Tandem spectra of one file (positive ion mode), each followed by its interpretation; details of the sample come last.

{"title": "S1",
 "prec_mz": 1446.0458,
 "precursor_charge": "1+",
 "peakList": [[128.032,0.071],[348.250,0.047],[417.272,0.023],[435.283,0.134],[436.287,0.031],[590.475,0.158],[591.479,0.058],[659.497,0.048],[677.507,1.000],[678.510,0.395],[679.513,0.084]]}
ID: Unassigned. RT 727 s.

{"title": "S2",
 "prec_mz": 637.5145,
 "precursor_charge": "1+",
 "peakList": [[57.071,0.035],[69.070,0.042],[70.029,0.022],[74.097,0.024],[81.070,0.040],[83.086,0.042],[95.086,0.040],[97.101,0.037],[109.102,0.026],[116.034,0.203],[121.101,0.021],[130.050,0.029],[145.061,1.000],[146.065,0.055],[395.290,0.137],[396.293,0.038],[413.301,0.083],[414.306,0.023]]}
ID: Ion formula C37H69N2O6+; adduct and structure open. Another ion of the same compound would help confirm this. Estimated probability 0.94. RT 727 s.
Annotated peaks: 69.070 = C5H9+ | 81.070 = C6H9+ | 83.086 = C6H11+ | 116.034 = C4H6NO3+ | 145.061 = C5H9N2O3+ | 395.290 = C22H39N2O4+ | 413.301 = C22H41N2O5+

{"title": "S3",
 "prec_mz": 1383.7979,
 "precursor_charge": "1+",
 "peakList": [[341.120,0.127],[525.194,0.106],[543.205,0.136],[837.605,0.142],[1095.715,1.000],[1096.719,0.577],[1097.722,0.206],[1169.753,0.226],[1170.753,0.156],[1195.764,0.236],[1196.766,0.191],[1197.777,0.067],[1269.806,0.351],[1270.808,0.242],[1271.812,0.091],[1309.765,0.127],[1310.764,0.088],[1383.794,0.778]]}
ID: Unassigned. RT 737 s.

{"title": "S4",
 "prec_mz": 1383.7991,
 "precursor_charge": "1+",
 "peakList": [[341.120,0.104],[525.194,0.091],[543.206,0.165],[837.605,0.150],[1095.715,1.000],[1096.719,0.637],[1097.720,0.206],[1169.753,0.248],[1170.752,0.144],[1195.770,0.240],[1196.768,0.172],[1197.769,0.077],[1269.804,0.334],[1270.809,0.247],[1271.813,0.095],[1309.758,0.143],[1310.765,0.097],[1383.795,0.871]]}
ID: No confident match or formula. RT 742 s.

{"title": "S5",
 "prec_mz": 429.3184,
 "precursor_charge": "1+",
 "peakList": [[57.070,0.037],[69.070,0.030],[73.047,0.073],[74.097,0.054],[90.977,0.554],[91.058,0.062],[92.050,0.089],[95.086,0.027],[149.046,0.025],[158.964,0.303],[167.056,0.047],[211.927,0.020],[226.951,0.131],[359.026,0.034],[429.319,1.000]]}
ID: Not annotated. RT 743 s.

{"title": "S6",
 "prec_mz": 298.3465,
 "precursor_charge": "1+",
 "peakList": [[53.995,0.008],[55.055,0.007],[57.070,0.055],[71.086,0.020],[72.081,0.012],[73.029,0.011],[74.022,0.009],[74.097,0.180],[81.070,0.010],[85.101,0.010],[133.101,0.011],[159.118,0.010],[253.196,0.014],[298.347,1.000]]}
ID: Ion formula C20H44N+; adduct and structure open. Likely class: Organonitrogen compounds. Estimated probability 1.00. RT 745 s.
Annotated peaks: 57.070 = C4H9+ | 71.086 = C5H11+ | 72.081 = C4H10N+ | 74.097 = C4H12N+ | 85.101 = C6H13+ | 298.347 = C20H44N+ (precursor)

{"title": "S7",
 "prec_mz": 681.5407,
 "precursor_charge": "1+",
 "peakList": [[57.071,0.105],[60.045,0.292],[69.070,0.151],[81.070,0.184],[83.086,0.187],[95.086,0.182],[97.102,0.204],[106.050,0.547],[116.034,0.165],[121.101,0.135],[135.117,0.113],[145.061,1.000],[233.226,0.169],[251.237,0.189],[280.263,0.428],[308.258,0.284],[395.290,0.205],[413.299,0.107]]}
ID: Ion C39H73N2O7+, likely [M+H]+ of C39H72N2O7; structure open. Likely class: Carboxylic acids and derivatives. Estimated probability 0.97. RT 749 s.
Annotated peaks: 57.071 = C4H9+ | 60.045 = C2H6NO+ | 69.070 = C5H9+ | 81.070 = C6H9+ | 83.086 = C6H11+ | 95.086 = C7H11+ | 97.102 = C7H13+ | 106.050 = C3H8NO3+ | 116.034 = C4H6NO3+ | 145.061 = C5H9N2O3+ | 233.226 = C17H29+ | 251.237 = C17H31O+ | 280.263 = C18H34NO+ | 308.258 = C19H34NO2+ | 395.290 = C22H39N2O4+
Candidates for C39H72N2O7 [M+H]+, with the chance of each: CCCCCCCC=CCCCCCCCC(=O)OC(CCCCCCCC)CCCCCCCC(=O)NCC(=O)NC(CO)C(=O)O, p=44% | other, p=56%

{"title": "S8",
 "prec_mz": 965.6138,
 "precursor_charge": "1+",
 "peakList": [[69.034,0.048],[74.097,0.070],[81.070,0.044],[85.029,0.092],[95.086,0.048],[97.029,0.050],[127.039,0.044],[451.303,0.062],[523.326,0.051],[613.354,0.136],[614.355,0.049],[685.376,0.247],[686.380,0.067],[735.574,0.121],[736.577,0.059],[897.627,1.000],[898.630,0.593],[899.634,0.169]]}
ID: Unknown. RT 755 s.

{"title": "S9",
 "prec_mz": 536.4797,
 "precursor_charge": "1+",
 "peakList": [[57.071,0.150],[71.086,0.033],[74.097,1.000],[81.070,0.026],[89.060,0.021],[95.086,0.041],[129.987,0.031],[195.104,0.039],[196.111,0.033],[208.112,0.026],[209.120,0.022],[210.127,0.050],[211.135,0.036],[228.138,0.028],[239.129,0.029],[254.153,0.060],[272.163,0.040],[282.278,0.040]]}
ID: Not annotated. RT 761 s.

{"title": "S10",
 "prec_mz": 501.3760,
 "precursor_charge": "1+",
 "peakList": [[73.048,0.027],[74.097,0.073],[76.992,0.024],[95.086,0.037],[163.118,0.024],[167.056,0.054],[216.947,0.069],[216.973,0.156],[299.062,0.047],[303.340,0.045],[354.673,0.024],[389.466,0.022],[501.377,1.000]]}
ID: Not annotated. RT 765 s.

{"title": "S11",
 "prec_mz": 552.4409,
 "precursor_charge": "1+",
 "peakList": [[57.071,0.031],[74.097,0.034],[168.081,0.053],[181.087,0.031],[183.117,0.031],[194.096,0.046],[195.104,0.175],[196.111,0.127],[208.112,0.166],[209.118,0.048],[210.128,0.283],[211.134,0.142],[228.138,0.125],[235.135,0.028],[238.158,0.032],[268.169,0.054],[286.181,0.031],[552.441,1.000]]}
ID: No confident match or formula. RT 767 s.

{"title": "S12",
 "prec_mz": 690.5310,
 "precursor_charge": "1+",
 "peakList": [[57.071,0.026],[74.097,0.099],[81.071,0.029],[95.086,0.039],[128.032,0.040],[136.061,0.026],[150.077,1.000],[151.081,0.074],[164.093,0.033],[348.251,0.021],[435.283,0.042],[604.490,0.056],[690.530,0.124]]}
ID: Not annotated. RT 769 s.

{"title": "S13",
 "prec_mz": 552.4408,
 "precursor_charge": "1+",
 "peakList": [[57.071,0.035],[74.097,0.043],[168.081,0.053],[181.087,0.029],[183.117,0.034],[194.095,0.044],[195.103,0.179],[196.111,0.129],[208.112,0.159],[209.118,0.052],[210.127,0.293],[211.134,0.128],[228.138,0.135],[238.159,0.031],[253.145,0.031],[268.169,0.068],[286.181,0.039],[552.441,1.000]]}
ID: Unknown. RT 773 s.

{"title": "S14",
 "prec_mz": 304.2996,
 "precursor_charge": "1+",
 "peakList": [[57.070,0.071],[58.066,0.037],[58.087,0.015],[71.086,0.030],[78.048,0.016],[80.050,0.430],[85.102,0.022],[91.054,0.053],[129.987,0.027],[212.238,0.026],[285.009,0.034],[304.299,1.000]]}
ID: [M]+ of C21H38N: Cetylpyridinium, CCCCCCCCCCCCCCCC[n+]1ccccc1, or an isomer much like it. Likely class: Pyridines and derivatives. Estimated probability 0.91. RT 773 s.
Annotated peaks: 57.070 = C4H9+ | 58.066 = C3H8N+ | 71.086 = C5H11+ | 80.050 = C5H6N+ | 85.102 = C6H13+ | 91.054 = C7H7+ | 212.238 = C14H30N+ (C7H8 lost) | 304.299 = C21H38N+ (precursor)
Candidates for C21H38N [M]+, with the chance of each: Cetylpyridinium, CCCCCCCCCCCCCCCC[n+]1ccccc1, p=91% | other, p=9%

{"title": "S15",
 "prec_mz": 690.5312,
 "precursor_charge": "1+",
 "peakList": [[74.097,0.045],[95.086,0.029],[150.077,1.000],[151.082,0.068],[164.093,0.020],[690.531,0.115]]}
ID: No confident match or formula. RT 775 s.

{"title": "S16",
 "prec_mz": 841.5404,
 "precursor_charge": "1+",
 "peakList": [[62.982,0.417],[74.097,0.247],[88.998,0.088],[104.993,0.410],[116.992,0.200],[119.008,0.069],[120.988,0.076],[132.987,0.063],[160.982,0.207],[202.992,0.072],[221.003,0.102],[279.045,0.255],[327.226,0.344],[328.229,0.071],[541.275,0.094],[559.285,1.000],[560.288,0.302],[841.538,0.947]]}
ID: No confident match or formula. RT 776 s.

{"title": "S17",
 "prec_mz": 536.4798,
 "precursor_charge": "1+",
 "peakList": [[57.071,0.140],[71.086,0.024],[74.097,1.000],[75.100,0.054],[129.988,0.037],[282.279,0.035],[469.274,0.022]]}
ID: Not annotated. RT 778 s.

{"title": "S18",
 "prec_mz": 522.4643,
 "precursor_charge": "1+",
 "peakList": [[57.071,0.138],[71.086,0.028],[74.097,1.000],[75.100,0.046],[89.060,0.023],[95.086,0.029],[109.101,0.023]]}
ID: Not annotated. RT 780 s.

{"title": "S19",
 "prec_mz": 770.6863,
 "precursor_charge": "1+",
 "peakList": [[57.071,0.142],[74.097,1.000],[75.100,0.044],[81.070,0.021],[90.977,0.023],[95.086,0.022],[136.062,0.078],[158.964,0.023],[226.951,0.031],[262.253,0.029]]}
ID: No annotation. RT 780 s.

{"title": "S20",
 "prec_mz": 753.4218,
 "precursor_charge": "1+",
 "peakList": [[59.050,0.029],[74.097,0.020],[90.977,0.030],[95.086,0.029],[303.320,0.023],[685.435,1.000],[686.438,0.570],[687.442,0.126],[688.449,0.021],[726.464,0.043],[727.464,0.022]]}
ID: No annotation. RT 783 s.

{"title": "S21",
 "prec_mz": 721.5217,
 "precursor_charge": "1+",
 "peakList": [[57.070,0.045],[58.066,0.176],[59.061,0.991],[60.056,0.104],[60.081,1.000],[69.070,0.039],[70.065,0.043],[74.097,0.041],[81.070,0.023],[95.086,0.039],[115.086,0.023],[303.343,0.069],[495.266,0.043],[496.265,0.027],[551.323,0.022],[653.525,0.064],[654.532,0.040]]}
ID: Unknown. RT 783 s.

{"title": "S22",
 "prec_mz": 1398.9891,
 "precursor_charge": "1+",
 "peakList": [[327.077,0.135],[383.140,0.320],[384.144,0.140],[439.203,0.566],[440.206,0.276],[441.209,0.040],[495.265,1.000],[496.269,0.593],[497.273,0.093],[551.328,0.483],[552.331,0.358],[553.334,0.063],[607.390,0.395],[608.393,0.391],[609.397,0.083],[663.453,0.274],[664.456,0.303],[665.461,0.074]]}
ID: Unknown. RT 783 s.

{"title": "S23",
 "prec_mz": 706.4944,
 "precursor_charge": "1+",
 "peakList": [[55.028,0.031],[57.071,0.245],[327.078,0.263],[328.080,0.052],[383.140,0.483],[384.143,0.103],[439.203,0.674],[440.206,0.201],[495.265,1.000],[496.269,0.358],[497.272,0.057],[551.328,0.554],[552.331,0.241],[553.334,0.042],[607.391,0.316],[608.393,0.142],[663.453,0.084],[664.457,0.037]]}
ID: No confident match or formula. RT 784 s.

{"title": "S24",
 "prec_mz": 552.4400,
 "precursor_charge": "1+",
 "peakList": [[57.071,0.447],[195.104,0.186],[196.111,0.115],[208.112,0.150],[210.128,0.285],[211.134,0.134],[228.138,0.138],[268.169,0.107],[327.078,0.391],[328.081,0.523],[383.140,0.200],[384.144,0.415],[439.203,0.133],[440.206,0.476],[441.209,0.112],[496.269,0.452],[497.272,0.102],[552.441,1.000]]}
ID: Not annotated. RT 784 s.

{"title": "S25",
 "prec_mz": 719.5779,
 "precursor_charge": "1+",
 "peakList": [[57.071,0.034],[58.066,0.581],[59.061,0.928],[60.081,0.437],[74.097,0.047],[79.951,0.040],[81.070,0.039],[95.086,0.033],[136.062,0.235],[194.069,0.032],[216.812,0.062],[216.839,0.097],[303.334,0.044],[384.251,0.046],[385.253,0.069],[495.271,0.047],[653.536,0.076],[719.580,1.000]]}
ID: No annotation. RT 785 s.

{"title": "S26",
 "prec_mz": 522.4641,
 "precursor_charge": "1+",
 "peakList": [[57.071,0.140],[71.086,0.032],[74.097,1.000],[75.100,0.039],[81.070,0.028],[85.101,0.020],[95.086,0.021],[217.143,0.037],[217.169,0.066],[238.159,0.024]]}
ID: Unknown. RT 789 s.

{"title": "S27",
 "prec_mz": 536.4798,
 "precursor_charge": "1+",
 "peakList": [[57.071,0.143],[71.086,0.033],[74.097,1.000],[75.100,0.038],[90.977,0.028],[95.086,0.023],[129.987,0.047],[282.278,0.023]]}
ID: Unassigned. RT 789 s.

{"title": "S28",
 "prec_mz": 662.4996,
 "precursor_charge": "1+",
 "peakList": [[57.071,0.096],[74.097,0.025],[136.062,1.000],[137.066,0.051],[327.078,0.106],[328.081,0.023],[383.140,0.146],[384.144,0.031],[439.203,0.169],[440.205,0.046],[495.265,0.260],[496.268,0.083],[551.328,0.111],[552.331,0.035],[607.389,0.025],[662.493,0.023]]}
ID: No confident match or formula. RT 791 s.

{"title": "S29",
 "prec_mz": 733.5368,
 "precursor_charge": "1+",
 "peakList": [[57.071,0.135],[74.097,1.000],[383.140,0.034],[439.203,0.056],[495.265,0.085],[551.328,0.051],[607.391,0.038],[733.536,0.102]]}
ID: Unknown. RT 792 s.

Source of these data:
Source given for the study: environmental samples
Mass spectrometer: Q Exactive HF
Preparation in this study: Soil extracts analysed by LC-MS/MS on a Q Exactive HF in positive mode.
Material: forest soil
Setting: forest
Method: positive mode LC-MS/MS, Q Exactive HF
Dataset: Tuebingen Forest Soil Meta-Metabolome
